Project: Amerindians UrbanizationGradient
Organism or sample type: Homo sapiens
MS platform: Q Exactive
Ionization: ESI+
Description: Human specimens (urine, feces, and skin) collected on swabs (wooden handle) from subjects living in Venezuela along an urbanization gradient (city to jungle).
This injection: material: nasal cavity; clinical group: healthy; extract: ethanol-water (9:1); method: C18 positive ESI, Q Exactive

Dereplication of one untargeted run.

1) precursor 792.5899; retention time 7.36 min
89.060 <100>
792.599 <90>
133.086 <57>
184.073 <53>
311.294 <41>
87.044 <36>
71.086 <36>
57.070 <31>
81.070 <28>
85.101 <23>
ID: ether phosphatidylcholine; PC O-38:6; C46H82NO7P; [M+H]+.
Fragment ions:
57.070 C4H9+
71.086 C5H11+
81.070 C6H9+
85.101 C6H13+
87.044 C4H7O2+
184.073 C5H15NO4P+
311.294 C20H39O2+
792.599 precursor

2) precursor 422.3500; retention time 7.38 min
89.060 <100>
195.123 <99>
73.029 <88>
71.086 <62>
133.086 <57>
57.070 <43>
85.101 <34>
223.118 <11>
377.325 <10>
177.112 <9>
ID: C22H48NO6+; most likely C22H44O6 as [M+NH4]+. No structure assigned. Class: Carboxylic acids and derivatives.
Ranked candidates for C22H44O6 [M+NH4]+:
CCCCCCCCCCCCCOCCOCCOCCOCCOC=O (in silico) (20%)
other (80%)
Fragment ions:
57.070 C4H9+
71.086 C5H11+
73.029 C3H5O2+
85.101 C6H13+
195.123 C8H19O5+
223.118 C9H19O6+
377.325 C21H45O5+

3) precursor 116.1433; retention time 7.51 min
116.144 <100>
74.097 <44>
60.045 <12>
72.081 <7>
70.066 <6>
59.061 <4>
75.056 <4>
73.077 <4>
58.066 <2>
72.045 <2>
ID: C7H18N+; most likely C7H17N as [M+H]+. No structure assigned. Class: Organonitrogen compounds.
Fragment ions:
72.081 C4H10N+
74.097 C4H12N+
116.144 precursor

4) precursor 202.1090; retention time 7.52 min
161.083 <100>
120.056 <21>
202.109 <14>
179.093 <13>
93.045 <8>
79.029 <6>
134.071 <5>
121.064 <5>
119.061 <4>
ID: Ion formula C10H12N5+; adduct and structure open.
Fragment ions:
79.029 C4H3N2+
93.045 C5H5N2+
120.056 C6H6N3+
134.071 C7H8N3+
161.083 C8H9N4+
202.109 precursor

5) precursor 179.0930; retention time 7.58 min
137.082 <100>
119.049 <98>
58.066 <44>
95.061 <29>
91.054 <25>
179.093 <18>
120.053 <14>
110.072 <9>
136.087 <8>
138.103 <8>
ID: Ion formula C8H11N4O+; adduct and structure open.
Fragment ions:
58.066 C3H8N+
95.061 C5H7N2+
110.072 C5H8N3+
136.087 C7H10N3+
137.082 C6H9N4+
179.093 precursor
